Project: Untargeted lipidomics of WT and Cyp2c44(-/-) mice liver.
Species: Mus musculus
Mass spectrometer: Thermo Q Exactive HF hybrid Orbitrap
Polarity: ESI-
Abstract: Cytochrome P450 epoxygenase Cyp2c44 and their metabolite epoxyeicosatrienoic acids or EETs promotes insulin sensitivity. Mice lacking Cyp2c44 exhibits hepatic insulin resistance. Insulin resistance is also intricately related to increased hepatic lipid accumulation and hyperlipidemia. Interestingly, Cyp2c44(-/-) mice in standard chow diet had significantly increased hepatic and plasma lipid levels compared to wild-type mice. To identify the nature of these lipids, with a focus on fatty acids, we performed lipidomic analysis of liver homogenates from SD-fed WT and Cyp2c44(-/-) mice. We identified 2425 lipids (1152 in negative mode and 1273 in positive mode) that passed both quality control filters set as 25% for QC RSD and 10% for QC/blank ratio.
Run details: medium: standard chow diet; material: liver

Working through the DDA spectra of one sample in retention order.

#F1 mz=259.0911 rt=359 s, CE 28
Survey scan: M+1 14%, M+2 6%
57.9759,9 = CNS-
59.0141,3
87.0089,6
98.0073,24 = C4H4NS-
124.0104,100 = C5H4N2S-•
125.0182,67 = C5H5N2S-
259.0887,10 = C14H15N2OS- precursor
What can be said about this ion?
The ion is best explained as C14H15N2OS-.

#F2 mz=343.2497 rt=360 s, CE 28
59.0141,9 = C2H3O2-
72.9923,4
75.0082,9 = C2H3O3-
87.0087,7 = C3H3O3-
255.2334,100 = C16H31O2-
256.2360,4
297.2441,5 = C18H33O3-
343.2476,23 = C19H35O5- precursor
What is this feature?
Composition C19H35O5-; not identified further. Estimated probability 1.00.

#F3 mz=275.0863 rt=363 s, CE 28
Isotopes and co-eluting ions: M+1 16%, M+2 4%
57.9759,19 = CNS-
111.0025,7 = C4H3N2S-
112.0103,8
113.0183,14 = C4H5N2S-
140.0053,100 = C5H4N2OS-•
141.0132,49 = C5H5N2OS-
142.9926,6 = C4H3N2O2S-
217.0442,4
275.0854,11 = C14H15N2O2S- precursor
Annotation?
Composition C14H15N2O2S-; not identified further. Estimated probability 0.97.

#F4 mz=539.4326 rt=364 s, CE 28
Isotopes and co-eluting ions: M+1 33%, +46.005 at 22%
57.0348,14 = C3H5O-
59.0141,41 = C2H3O2-
59.9375,4
59.9409,2
61.9880,6
73.0286,7
87.0087,7 = C3H3O3-
89.0245,6 = C3H5O3-
112.9857,3
113.0609,5 = C6H9O2-
160.9863,3
255.2328,24 = C16H31O2-
283.2645,7 = C18H35O2-
284.2679,6
300.9643,3
339.2896,4 = C21H39O3-
367.3217,5 = C23H43O3-
381.3407,3
393.3736,3 = C26H49O2-
401.9216,3
439.3837,3
477.4362,16
479.4105,6 = C30H55O4-
480.3113,12
480.4178,3
481.4248,9
521.4207,9 = C32H57O5-
539.4336,100 = C32H59O6- precursor
Identity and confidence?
Composition C32H59O6-; not identified further. Estimated probability 0.93.

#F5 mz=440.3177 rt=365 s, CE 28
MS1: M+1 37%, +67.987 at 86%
128.1085,5 = C7H14NO-
130.0877,100 = C6H12NO2-
381.3385,4
382.3416,7
422.3736,3
440.3184,68 = C28H42NO3- precursor
Annotation?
Ion C28H42NO3-, likely [M-H]- of C28H43NO3; structure open. Estimated probability 0.95.

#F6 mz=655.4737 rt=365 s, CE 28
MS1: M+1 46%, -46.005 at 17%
59.0141,8 = C2H3O2-
229.1965,6 = C17H25-
283.2435,28 = C21H31-
327.2338,100 = C22H31O2-
328.2372,8
What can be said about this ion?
Composition C44H63O4-; not identified further. Likely class: Fatty Acyls. Estimated probability 1.00.

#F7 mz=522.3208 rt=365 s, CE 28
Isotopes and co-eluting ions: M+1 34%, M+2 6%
78.9586,3
152.9962,14 = C3H6O5P-
238.0490,6 = C7H13NO6P-
283.2648,100 = C18H35O2-
284.2682,7
522.3209,50 = C25H49NO8P- precursor
What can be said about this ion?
Ion C25H49NO8P-, likely [M-H]- of C25H50NO8P; structure open. Likely class: Glycerophospholipids. Estimated probability 0.99.
Structure candidates for C25H50NO8P [M-H]-, most likely first: 49% CCCCCCCCCCCCCCCCCC(=O)OCC(O)COP(=O)(O)OCCNC(C)=O; 51% none of these

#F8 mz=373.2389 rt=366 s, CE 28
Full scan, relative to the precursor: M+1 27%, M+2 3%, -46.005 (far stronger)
59.0141,14 = C2H3O2-
229.1964,3
283.2434,32 = C21H31-
327.2338,100 = C22H31O2-
328.2371,7
What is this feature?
Composition C23H33O4-; not identified further. Likely class: Fatty Acyls. Estimated probability 1.00.

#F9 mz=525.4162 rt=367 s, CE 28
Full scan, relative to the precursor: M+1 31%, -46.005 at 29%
57.0348,6 = C3H5O-
59.0141,11 = C2H3O2-
73.0290,3 = C3H5O2-
78.9585,1
80.9649,2
85.0294,2 = C4H5O2-
87.0088,6 = C3H3O3-
97.0662,1 = C6H9O-
99.0456,3 = C5H7O2-
113.0611,2 = C6H9O2-
152.9965,4
255.2336,4 = C16H31O2-
339.2893,1
353.3073,2 = C22H41O3-
367.3232,1 = C23H43O3-
381.3395,2 = C24H45O3-
395.3535,3 = C25H47O3-
421.3732,1
439.3792,5 = C27H51O4-
445.4068,1 = C30H53O2-
461.4004,1 = C30H53O3-
463.4168,3 = C30H55O3-
479.4128,3 = C30H55O4-
481.4248,1
489.3946,2 = C31H53O4-
507.4084,9 = C31H55O5-
508.4085,1
525.4167,100 = C31H57O6- precursor
What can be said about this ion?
Best ion formula, uncertain: C31H57O6-. Estimated probability 0.81.

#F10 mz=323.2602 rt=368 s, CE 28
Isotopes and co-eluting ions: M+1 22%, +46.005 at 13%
59.0141,93 = C2H3O2-
323.2599,100 = C20H35O3- precursor
Which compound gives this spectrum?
Best ion formula, uncertain: C20H35O3-. Estimated probability 0.57.

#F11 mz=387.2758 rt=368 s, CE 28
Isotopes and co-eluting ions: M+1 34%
87.0089,5 = C3H3O3-
143.0717,4
255.2333,100 = C16H31O2-
256.2365,6
387.2769,14 = C21H39O6- precursor
Which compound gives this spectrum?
Ion C21H39O6-, likely [M-H]- of C21H40O6; structure open. Estimated probability 0.89.

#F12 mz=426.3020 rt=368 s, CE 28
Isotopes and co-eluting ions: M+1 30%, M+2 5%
58.0300,3 = C2H4NO-
91.0556,12 = C7H7-
99.9261,7
100.9339,6
116.9291,3
147.0455,17 = C9H7O2-
164.0719,71 = C9H10NO2-
278.2490,4 = C18H32NO-
290.2499,3 = C19H32NO-
382.3128,2
426.3022,100 = C27H40NO3- precursor
Best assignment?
Composition C27H40NO3-; not identified further. Likely class: Carboxylic acids and derivatives. Estimated probability 1.00.

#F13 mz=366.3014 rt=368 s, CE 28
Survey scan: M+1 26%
130.0877,100 = C6H12NO2-
322.3123,7 = C21H40NO-
366.3022,95 = C22H40NO3- precursor
Which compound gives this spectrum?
Ion C22H40NO3-, likely [M-H]- of C22H41NO3; structure open. Likely class: Carboxylic acids and derivatives. Estimated probability 0.98.

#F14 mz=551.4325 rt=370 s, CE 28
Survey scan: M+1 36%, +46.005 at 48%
57.0348,9 = C3H5O-
59.0141,9 = C2H3O2-
61.9880,3
73.0287,3 = C3H5O2-
78.9584,2
87.0088,8 = C3H3O3-
97.0659,4 = C6H9O-
99.0454,3 = C5H7O2-
113.0610,3 = C6H9O2-
127.0405,2 = C6H7O3-
152.9961,9
212.8465,6
283.2645,4 = C18H35O2-
284.2693,5
300.9730,2
339.2917,2 = C21H39O3-
379.3215,2 = C24H43O3-
381.3376,3 = C24H45O3-
409.3682,3 = C26H49O3-
445.4432,3 = C31H57O-
447.3829,2
453.3607,2 = C27H49O5-
461.4354,3 = C31H57O2-
489.4290,7
493.3903,2 = C30H53O5-
507.4426,11 = C32H59O4-
533.4211,6 = C33H57O5-
551.4322,100 = C33H59O6- precursor
What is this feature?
Composition C33H59O6-; not identified further. Estimated probability 0.97.

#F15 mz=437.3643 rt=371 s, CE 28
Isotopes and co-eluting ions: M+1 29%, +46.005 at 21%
57.0348,2 = C3H5O-
59.0142,2 = C2H3O2-
61.9881,1
72.9925,3 = C2HO3-
73.0288,3 = C3H5O2-
78.9588,2
85.0295,1 = C4H5O2-
137.0609,2 = C8H9O2-
139.0405,1 = C7H7O3-
152.9962,9
181.0510,7
255.2333,9 = C16H31O2-
300.9666,1
321.3164,2 = C22H41O-
337.3490,1 = C23H45O-
349.3484,1 = C24H45O-
365.3461,3
375.3657,4
377.3439,5 = C25H45O2-
381.3377,3 = C24H45O3-
391.3596,3 = C26H47O2-
393.3792,7
394.3778,1
395.3539,7 = C25H47O3-
396.3555,1
409.3691,3 = C26H49O3-
419.3546,5 = C27H47O3-
437.3642,100 = C27H49O4- precursor
Best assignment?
Composition C27H49O4-; not identified further. Estimated probability 0.96.

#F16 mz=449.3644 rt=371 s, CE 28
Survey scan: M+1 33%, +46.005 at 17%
57.0348,2
61.9882,2
196.0388,2
405.3749,52 = C27H49O2-
406.3800,5
449.3646,100 = C28H49O4- precursor
Annotation?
Ion C28H49O4-, likely [M-H]- of C28H50O4; structure open. Likely class: Fatty Acyls. Estimated probability 1.00.
Structure candidates for C28H50O4 [M-H]-, most likely first: 6% CCCCCCCCCCCCCCCCC1(C(=O)O)CC=CCC1(CC(C)C)C(=O)O; 3% 1-heptadecyl-2-propylcyclohex-4-ene-1,2-dicarboxylic acid, CCCCCCCCCCCCCCCCCC1(C(=O)O)CC=CCC1(CCC)C(=O)O; 91% none of these

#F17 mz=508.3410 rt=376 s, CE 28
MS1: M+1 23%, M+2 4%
78.9587,5 = O3P-
224.0697,10 = C7H15NO5P-
283.2648,100 = C18H35O2-
284.2682,7
508.3416,42 = C25H51NO7P- precursor
Best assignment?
Composition C25H51NO7P-; not identified further. Likely class: Glycerophospholipids. Estimated probability 1.00.

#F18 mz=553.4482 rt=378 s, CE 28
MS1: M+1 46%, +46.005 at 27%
57.0348,21 = C3H5O-
59.0141,16 = C2H3O2-
71.0496,2 = C4H7O-
73.0288,8 = C3H5O2-
83.0498,3 = C5H7O-
85.0296,2 = C4H5O2-
87.0087,4 = C3H3O3-
89.0244,3 = C3H5O3-
95.0505,3 = C6H7O-
97.0661,5 = C6H9O-
99.0455,2 = C5H7O2-
113.0611,13 = C6H9O2-
300.9441,3
300.9822,3
381.3385,54 = C24H45O3-
382.3426,5
395.3527,4 = C25H47O3-
409.3694,2 = C26H49O3-
421.3675,12
423.3907,2
437.3618,10
449.4023,2 = C29H53O3-
453.3956,2 = C28H53O4-
479.4095,2 = C30H55O4-
491.4471,4 = C32H59O3-
495.4014,5
535.4388,6 = C33H59O5-
553.4492,100 = C33H61O6- precursor
Identity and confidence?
Ion C33H61O6-, likely [M-H]- of C33H62O6; structure open. Estimated probability 0.91.

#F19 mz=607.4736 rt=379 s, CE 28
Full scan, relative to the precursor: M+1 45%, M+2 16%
259.2434,5 = C19H31-
303.2339,100 = C20H31O2-
304.2372,7
Identity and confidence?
Composition C40H63O4-; not identified further. Likely class: Fatty Acyls. Estimated probability 1.00.

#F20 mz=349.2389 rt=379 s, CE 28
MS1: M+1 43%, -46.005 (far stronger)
59.0141,4
259.2432,5 = C19H31-
303.2338,100 = C20H31O2-
304.2374,6
Best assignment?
Composition C21H33O4-; not identified further. Likely class: Fatty Acyls. Estimated probability 1.00.

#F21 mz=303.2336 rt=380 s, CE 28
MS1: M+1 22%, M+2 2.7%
59.0141,5 = C2H3O2-
71.0126,1
83.0499,1 = C5H7O-
205.1966,3 = C15H25-
259.2433,9 = C19H31-
285.2246,1
300.9532,1
300.9908,1
303.2338,100 = C20H31O2- precursor
Best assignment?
Composition C20H31O2-; not identified further. Likely class: Fatty Acyls. May be an in-source fragment. Estimated probability 1.00.

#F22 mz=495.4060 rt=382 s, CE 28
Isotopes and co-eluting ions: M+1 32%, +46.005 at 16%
57.0349,3
421.3704,5 = C27H49O3-
433.4061,4
437.3644,100 = C27H49O4-
438.3675,9
459.3853,4
477.3956,13 = C30H53O4-
495.4035,82 = C30H55O5- precursor
What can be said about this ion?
Composition C30H55O5-; not identified further. Estimated probability 0.98.
